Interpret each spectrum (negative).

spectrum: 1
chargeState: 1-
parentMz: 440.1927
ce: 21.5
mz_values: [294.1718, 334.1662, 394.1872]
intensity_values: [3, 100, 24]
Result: The ion is C21H30NO9-. Retention time: 87 s.
Peak formulas, by exact mass: 394.1872 C20H28NO7- | 334.1662 C18H24NO5-

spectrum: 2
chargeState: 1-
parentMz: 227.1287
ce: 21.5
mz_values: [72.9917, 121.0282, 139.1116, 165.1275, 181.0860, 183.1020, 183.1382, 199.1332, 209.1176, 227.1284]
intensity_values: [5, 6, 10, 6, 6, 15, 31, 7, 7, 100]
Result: Likely formula C12H20O4 ([M-H]-, ion C12H19O4-). Retention time: 63 s.
Peak formulas, by exact mass: 227.1284 C12H19O4- (precursor) | 209.1176 C12H17O3- | 199.1332 C11H19O3- | 183.1382 C11H19O2- | 183.1020 C10H15O3- | 181.0860 C10H13O3- | 165.1275 C11H17O-

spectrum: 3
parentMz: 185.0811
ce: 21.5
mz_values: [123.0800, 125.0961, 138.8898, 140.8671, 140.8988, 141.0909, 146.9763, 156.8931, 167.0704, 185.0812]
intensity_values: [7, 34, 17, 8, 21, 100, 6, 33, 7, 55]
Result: Unassigned. Retention time: 326 s.

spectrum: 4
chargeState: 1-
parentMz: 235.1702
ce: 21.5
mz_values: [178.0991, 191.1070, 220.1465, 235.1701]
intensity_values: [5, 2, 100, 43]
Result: Likely formula C15H24O2 ([M-H]-, ion C15H23O2-). Retention time: 67 s.
Peak formulas, by exact mass: 235.1701 C15H23O2- (precursor) | 220.1465 C14H20O2-•
Structure candidates for C15H24O2 [M-H]-, most likely first: 2,6-di-tert-butyl-4-methoxyphenol, COc1cc(C(C)(C)C)c(O)c(C(C)(C)C)c1 0.22 | 2,3-dibutyl-4-methoxyphenol, CCCCc1c(O)ccc(OC)c1CCCC 0.12 | 2,5-dibutyl-4-methoxyphenol, CCCCc1cc(OC)c(CCCC)cc1O 0.09 | 2,5-Di-tert-butyl-4-methoxyphenol, COc1cc(C(C)(C)C)c(O)cc1C(C)(C)C 0.09 | other 0.48

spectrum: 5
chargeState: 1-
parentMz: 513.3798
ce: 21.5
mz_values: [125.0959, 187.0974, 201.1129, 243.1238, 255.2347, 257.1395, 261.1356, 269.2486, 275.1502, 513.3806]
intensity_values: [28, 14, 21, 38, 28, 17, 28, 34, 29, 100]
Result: Tentative composition C29H53O7-. Retention time: 458 s.
Peak formulas, by exact mass: 513.3806 C29H53O7- (precursor) | 275.1502 C13H23O6- | 269.2486 C17H33O2- | 257.1395 C13H21O5- | 243.1238 C12H19O5- | 201.1129 C10H17O4- | 187.0974 C9H15O4-

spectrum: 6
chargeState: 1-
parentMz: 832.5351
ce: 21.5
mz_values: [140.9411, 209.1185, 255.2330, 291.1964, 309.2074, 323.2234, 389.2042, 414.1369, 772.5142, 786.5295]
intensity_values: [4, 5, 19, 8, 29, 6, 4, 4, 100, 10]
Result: The ion is C43H79NO12P-. Class: Glycerophospholipids. Retention time: 498 s.
Peak formulas, by exact mass: 786.5295 C42H77NO10P- | 772.5142 C41H75NO10P- | 323.2234 C19H31O4- | 309.2074 C18H29O4- | 291.1964 C18H27O3- | 255.2330 C16H31O2- | 209.1185 C12H17O3-

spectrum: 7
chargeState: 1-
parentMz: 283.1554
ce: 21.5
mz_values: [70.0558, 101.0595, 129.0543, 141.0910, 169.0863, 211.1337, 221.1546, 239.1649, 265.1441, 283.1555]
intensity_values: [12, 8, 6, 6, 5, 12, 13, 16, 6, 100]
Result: The ion is C15H23O5-. Retention time: 67 s.
Peak formulas, by exact mass: 283.1555 C15H23O5- (precursor) | 265.1441 C15H21O4- | 239.1649 C14H23O3- | 221.1546 C14H21O2- | 211.1337 C12H19O3- | 169.0863 C9H13O3-

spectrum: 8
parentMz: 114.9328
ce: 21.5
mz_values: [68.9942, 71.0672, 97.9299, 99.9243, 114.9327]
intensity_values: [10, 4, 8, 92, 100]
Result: No annotation. Retention time: 314 s.

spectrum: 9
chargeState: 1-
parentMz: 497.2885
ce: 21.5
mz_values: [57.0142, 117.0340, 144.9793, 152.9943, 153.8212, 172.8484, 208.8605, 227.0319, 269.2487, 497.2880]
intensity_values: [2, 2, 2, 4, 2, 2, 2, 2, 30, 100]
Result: lysophosphatidylglycerol; LPG 17:0; C23H47O9P; [M-H]-. The spectrum gives chain length, not branching or attachment site. Retention time: 198 s.
Peak formulas, by exact mass: 497.2880 C23H46O9P- (precursor) | 269.2487 C17H33O2- | 227.0319 C6H12O7P- | 117.0340 C8H5O-

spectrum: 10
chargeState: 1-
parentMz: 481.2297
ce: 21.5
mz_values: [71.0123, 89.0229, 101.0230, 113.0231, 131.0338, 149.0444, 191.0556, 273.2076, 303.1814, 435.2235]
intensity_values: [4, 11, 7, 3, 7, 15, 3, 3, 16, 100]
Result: The ion is C21H37O12-. Class: Fatty Acyls. Retention time: 62 s.
Peak formulas, by exact mass: 435.2235 C20H35O10- | 303.1814 C15H27O6-

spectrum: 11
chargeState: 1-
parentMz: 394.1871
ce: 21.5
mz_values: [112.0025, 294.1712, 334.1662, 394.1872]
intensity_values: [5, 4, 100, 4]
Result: Tentative composition C20H28NO7-. Retention time: 100 s.
Peak formulas, by exact mass: 394.1872 C20H28NO7- (precursor) | 334.1662 C18H24NO5-

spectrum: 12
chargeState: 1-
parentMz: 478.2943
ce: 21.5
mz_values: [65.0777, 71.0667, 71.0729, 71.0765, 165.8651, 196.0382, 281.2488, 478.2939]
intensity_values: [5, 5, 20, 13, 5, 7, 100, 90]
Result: Lipid: LPE 18:1 (C23H46NO7P, [M-H]-). The chain is known only by its carbons and double bonds. Retention time: 201 s.
Peak formulas, by exact mass: 478.2939 C23H45NO7P- (precursor) | 281.2488 C18H33O2- | 196.0382 C5H11NO5P-

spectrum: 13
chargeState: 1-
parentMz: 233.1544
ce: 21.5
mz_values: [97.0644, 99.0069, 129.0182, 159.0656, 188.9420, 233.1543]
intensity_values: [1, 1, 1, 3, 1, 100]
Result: No annotation. Retention time: 216 s.

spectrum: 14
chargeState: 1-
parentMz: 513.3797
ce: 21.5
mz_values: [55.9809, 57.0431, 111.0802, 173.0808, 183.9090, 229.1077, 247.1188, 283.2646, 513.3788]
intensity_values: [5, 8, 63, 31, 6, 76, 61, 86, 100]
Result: The ion is C29H53O7-. Class: Glycerolipids. Retention time: 517 s.
Peak formulas, by exact mass: 513.3788 C29H53O7- (precursor) | 283.2646 C18H35O2- | 247.1188 C11H19O6- | 229.1077 C11H17O5-

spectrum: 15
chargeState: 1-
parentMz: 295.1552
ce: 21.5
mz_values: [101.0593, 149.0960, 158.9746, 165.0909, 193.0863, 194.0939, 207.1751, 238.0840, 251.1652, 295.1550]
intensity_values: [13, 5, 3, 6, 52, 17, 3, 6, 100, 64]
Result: Likely formula C16H24O5 ([M-H]-, ion C16H23O5-). Retention time: 65 s.
Peak formulas, by exact mass: 295.1550 C16H23O5- (precursor) | 251.1652 C15H23O3- | 194.0939 C11H14O3-• | 193.0863 C11H13O3-
Structure candidates for C16H24O5 [M-H]-, most likely first: CC(C)C1OC(=O)C2C1C1CCC2(OC(=O)C(C)(C)C)O1 0.07 | CC(C)CCC(=O)C1(O)CC(=O)C(C(=O)CC(C)C)=C1O 0.05 | CC1=C(O)C(O)(CC(C)C)C(=O)C(C(=O)CC(C)C)=C1O (in silico) 0.04 | CC(C)CCC1=C(O)C(O)C(=O)C(C(=O)CC(C)C)=C1O 0.03 | other 0.81

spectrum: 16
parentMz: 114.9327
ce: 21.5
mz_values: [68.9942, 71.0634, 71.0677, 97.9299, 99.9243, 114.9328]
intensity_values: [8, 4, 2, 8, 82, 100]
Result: Not annotated. Retention time: 381 s.

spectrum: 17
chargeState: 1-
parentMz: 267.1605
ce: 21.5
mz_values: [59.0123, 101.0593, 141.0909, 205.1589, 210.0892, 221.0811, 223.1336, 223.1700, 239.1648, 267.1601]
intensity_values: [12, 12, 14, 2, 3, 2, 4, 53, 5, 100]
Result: The ion is C15H23O4-. Retention time: 66 s.
Peak formulas, by exact mass: 267.1601 C15H23O4- (precursor) | 239.1648 C14H23O3- | 223.1700 C14H23O2- | 223.1336 C13H19O3-

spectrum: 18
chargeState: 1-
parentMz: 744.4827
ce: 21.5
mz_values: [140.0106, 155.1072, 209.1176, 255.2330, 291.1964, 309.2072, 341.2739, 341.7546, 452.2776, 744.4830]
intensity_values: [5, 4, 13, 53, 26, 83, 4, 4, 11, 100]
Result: Likely formula C39H72NO10P ([M-H]-, ion C39H71NO10P-). Class: Glycerophospholipids. Retention time: 513 s.
Peak formulas, by exact mass: 744.4830 C39H71NO10P- (precursor) | 452.2776 C21H43NO7P- | 309.2072 C18H29O4- | 291.1964 C18H27O3- | 255.2330 C16H31O2- | 209.1176 C12H17O3- | 155.1072 C9H15O2-

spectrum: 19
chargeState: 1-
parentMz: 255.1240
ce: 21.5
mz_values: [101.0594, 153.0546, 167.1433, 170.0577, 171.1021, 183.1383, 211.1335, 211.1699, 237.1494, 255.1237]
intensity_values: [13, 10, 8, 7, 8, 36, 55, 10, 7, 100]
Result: The ion is C13H19O5-. Retention time: 64 s.
Peak formulas, by exact mass: 255.1237 C13H19O5- (precursor) | 211.1335 C12H19O3- | 183.1383 C11H19O2- | 171.1021 C9H15O3- | 170.0577 C8H10O4-• | 167.1433 C11H19O-

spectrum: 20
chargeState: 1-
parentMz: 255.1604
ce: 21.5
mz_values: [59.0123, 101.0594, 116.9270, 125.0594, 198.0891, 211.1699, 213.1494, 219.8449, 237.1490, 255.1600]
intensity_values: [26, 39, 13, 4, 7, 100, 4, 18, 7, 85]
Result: The ion is C14H23O4-. Retention time: 78 s.
Peak formulas, by exact mass: 255.1600 C14H23O4- (precursor) | 237.1490 C14H21O3- | 213.1494 C12H21O3- | 211.1699 C13H23O2-

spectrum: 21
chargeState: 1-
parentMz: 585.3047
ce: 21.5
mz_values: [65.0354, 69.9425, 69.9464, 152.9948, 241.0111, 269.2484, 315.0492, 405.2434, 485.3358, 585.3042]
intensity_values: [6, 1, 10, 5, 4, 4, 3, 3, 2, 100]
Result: lysophosphatidylinositol; LPI 17:0; C26H51O12P; [M-H]-. Retention time: 178 s.
Peak formulas, by exact mass: 585.3042 C26H50O12P- (precursor) | 315.0492 C9H16O10P- | 269.2484 C17H33O2- | 241.0111 C6H10O8P- | 152.9948 C3H6O5P-

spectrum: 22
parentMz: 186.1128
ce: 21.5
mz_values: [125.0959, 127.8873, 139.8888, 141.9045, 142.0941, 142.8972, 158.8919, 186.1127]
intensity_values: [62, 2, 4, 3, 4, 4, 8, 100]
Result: Unknown. Retention time: 352 s.

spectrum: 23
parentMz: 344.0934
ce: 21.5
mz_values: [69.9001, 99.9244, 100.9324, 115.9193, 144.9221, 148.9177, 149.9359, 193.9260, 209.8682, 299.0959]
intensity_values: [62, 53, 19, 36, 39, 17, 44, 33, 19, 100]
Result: No annotation. Retention time: 175 s.

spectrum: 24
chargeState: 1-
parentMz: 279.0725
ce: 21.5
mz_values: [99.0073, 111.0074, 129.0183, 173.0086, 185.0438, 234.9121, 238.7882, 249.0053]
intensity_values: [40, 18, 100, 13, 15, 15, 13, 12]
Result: The ion is C10H15O9-. Retention time: 175 s.
Peak formulas, by exact mass: 173.0086 C6H5O6- | 129.0183 C5H5O4-

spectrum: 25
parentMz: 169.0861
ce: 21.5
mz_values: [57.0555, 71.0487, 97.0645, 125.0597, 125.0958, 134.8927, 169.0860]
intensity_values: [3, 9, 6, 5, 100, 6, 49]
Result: No annotation. Retention time: 345 s.

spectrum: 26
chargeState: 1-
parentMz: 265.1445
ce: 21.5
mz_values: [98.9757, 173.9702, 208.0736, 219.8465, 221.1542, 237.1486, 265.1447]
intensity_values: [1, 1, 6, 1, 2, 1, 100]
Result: Likely formula C15H22O4 ([M-H]-, ion C15H21O4-). Retention time: 349 s.
Peak formulas, by exact mass: 265.1447 C15H21O4- (precursor) | 237.1486 C14H21O3- | 221.1542 C14H21O2- | 208.0736 C11H12O4-•

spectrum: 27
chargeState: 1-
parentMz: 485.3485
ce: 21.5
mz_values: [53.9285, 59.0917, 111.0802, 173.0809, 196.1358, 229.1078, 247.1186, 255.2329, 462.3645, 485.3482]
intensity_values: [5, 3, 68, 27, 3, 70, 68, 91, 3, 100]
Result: The ion is C27H49O7-. Class: Glycerolipids. Retention time: 401 s.
Peak formulas, by exact mass: 485.3482 C27H49O7- (precursor) | 255.2329 C16H31O2- | 247.1186 C11H19O6- | 229.1078 C11H17O5- | 173.0809 C8H13O4-

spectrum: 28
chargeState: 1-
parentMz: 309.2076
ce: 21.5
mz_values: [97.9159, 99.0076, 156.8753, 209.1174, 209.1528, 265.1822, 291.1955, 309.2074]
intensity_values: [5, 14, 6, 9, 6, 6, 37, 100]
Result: The ion is C18H29O4-. Retention time: 129 s.
Peak formulas, by exact mass: 309.2074 C18H29O4- (precursor) | 291.1955 C18H27O3- | 209.1174 C12H17O3-

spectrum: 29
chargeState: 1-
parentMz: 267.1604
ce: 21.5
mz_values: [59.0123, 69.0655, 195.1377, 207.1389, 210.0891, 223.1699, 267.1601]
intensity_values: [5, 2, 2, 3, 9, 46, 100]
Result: The ion is C15H23O4-. Retention time: 102 s.
Peak formulas, by exact mass: 267.1601 C15H23O4- (precursor) | 223.1699 C14H23O2- | 210.0891 C11H14O4-• | 207.1389 C13H19O2-

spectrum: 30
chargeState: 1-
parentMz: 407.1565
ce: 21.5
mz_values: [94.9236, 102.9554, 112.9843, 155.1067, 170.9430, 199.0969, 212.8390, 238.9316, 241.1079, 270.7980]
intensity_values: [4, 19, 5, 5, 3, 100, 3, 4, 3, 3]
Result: Likely formula C16H26O9 ([M+HCOO]-, ion C17H27O11-). Retention time: 55 s.
Peak formulas, by exact mass: 199.0969 C10H15O4-

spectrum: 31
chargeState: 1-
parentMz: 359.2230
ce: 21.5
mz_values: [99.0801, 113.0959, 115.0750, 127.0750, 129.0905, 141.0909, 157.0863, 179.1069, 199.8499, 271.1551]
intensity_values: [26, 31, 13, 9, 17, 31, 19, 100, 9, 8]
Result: The ion is C22H31O4-. Retention time: 84 s.
Peak formulas, by exact mass: 179.1069 C11H15O2- | 157.0863 C8H13O3-

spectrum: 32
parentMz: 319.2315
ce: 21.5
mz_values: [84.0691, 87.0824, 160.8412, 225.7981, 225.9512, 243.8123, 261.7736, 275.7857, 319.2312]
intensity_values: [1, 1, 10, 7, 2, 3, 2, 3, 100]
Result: No annotation. Retention time: 201 s.

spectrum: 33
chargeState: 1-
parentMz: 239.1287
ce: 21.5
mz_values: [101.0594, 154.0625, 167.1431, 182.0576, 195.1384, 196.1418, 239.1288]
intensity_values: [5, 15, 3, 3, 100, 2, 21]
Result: Likely formula C13H20O4 ([M-H]-, ion C13H19O4-). Retention time: 76 s.
Peak formulas, by exact mass: 239.1288 C13H19O4- (precursor) | 195.1384 C12H19O2-
Structure candidates for C13H20O4 [M-H]-, most likely first: CC(C)CC(=O)C1=C(O)C(CC(C)C)OC1=O 0.07 | CC(C)(C)C(=O)C1(O)OC(=O)C=C1C(C)(C)C (in silico) 0.07 | other 0.86

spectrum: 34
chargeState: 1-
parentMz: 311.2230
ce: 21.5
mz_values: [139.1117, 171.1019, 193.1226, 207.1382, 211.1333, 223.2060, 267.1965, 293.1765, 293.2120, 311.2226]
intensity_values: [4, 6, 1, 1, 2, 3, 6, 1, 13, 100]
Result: Likely formula C18H32O4 ([M-H]-, ion C18H31O4-). Retention time: 71 s.
Peak formulas, by exact mass: 311.2226 C18H31O4- (precursor) | 293.2120 C18H29O3- | 267.1965 C16H27O3- | 223.2060 C15H27O- | 211.1333 C12H19O3- | 207.1382 C13H19O2- | 193.1226 C12H17O2- | 171.1019 C9H15O3-

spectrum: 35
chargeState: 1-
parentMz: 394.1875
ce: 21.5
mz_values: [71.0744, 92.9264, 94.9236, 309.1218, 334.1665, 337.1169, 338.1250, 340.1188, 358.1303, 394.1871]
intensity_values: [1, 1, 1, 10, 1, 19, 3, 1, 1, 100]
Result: Precursor ion composition C20H28NO7-; no structure assigned. Retention time: 58 s.
Peak formulas, by exact mass: 394.1871 C20H28NO7- (precursor) | 338.1250 C16H20NO7- | 337.1169 C16H19NO7-• | 309.1218 C15H19NO6-•

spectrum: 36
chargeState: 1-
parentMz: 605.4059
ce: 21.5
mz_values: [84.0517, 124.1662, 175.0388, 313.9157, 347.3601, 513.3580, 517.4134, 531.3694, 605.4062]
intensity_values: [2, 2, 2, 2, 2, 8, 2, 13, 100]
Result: The ion is C35H57O8-. Class: Cinnamic acids and derivatives. Retention time: 471 s.
Peak formulas, by exact mass: 605.4062 C35H57O8- (precursor) | 531.3694 C32H51O6- | 513.3580 C32H49O5-

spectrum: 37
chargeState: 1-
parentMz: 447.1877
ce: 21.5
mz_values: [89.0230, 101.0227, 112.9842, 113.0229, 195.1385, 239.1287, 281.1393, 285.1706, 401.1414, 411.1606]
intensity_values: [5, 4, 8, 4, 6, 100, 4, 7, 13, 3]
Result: The ion is C20H31O11-. Retention time: 59 s.
Peak formulas, by exact mass: 285.1706 C15H25O5- | 281.1393 C15H21O5- | 239.1287 C13H19O4- | 195.1385 C12H19O2-

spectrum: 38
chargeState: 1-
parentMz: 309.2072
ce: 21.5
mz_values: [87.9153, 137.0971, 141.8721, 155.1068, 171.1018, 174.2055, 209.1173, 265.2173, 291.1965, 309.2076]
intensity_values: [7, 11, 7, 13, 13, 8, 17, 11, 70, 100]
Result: Likely formula C18H30O4 ([M-H]-, ion C18H29O4-). Class: Fatty Acyls. Retention time: 447 s.
Peak formulas, by exact mass: 309.2076 C18H29O4- (precursor) | 291.1965 C18H27O3- | 265.2173 C17H29O2- | 209.1173 C12H17O3- | 171.1018 C9H15O3- | 155.1068 C9H15O2- | 137.0971 C9H13O-

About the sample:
Sample origin: Solanum lycopersicum
Mass spectrometer: Thermo Q Exactive Plus Orbitrap
Sample: material: roots; strain: Moneymaker; extract: isopropanol/chloroform/methanol lipid extraction; treatment: control (no waterlogging); method: C30 reversed phase, negative mode
Project: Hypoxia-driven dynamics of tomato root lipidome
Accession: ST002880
